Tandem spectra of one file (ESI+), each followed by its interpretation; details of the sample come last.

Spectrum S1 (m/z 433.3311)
69.070 113 C5H9+
82.870 45
115.075 66 C6H11O2+
125.096 122 C8H13O+
147.116 45 C11H15+
253.195 151
271.205 807 C19H27O+
283.241 48 C21H31+
289.216 999 C19H29O2+
301.252 68 C21H33O+
336.897 55
337.178 102
342.073 53
433.330 290 C27H45O4+ (precursor)
Identity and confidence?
Ion C27H45O4+, likely [M+H]+ of C27H44O4; structure open. Likely class: Prenol lipids. RT 6.8 min.
Possible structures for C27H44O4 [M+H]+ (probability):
  Gitogenin, CC1CCC2(OC1)OC1CC3C4CCC5CC(O)C(O)CC5(C)C4CCC3(C)C1C2C 0.30
  CC1CCC2(OC1)OC1CC3C4CCC5C(O)C(O)CCC5(C)C4CCC3(C)C1C2C 0.13
  5beta-spirostan-1beta,3alpha-diol, CC1CCC2(OC1)OC1CC3C4CCC5CC(O)CC(O)C5(C)C4CCC3(C)C1C2C 0.08
  Chlorogenin, CC1CCC2(OC1)OC1CC3C4CC(O)C5CC(O)CCC5(C)C4CCC3(C)C1C2C 0.05
  CC1CCC2(OC1)OC1CC3C4CCC5CCC(O)C(O)C5(C)C4CCC3(C)C1C2C 0.04
  not listed 0.40

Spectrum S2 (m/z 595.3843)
69.070 55 C5H9+
85.029 44 C4H5O2+
121.102 39
125.096 132 C8H13O+
173.132 40
202.785 38
245.189 49 C17H25O+
253.194 274 C19H25+
271.205 999 C19H27O+
283.242 47 C21H31+
289.216 223 C19H29O2+
397.307 50
415.319 63
451.268 48 C25H39O7+
Which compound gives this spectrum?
Ion C33H55O9+, likely [M+H]+ of C33H54O9; structure open. Likely class: Steroids and steroid derivatives. RT 6.8 min.

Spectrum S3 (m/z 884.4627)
95.086 134 C7H11+
203.142 85 C14H19O+
217.159 87 C15H21O+
231.175 141 C16H23O+
245.190 278 C17H25O+
351.267 108 C25H35O+
405.315 311 C29H41O+
415.299 227 C30H39O+
433.309 999 C30H41O2+
451.320 413 C30H43O3+
577.353 195
595.362 707 C36H51O7+
613.372 92 C36H53O8+
673.394 173 C38H57O10+
Annotation?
Ion C44H70NO17+, likely [M+NH4]+ of C44H66O17; structure open. RT 6.8 min.

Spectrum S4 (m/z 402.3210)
60.045 613 C2H6NO+
128.071 118 C6H10NO2+
146.081 999 C6H12NO3+
244.077 40
282.278 256 C18H36NO+
300.289 484 C18H38NO2+
336.289 50 C21H38NO2+
337.217 91
337.256 84
366.299 66 C22H40NO3+
384.309 93
402.320 880 C22H44NO5+ (precursor)
Annotation?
Ion formula probably C22H44NO5+. RT 7.3 min.

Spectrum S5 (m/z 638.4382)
57.071 44 C4H9+
69.070 32
71.086 42 C5H11+
81.071 40 C6H9+
83.086 70 C6H11+
85.102 34
95.086 46 C7H11+
109.102 63 C8H13+
149.132 127 C11H17+
167.144 76 C11H19O+
239.237 49 C16H31O+
241.180 158 C14H25O3+
313.275 52 C19H37O3+
497.419 999 C30H57O5+
Which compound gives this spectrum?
Ion formula C32H65NO9P+; adduct and structure open. Likely class: Glycerophospholipids. RT 7.5 min.

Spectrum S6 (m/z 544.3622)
69.070 555 C5H9+
81.070 218 C6H9+
83.086 189 C6H11+
88.040 231 C3H6NO2+
95.086 249 C7H11+
107.086 376 C8H11+
116.034 206 C4H6NO3+
134.045 999 C4H8NO4+
149.132 204 C11H17+
157.101 344 C12H13+
173.096 501 C12H13O+
175.111 566 C12H15O+
187.111 253 C13H15O+
377.319 398 C28H41+
Annotation?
Ion C32H50NO6+, likely [M+H]+ of C32H49NO6; structure open. RT 7.6 min.

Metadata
Source: Neoregelia carolinae
Mass spectrometer: Orbitrap Fusion
This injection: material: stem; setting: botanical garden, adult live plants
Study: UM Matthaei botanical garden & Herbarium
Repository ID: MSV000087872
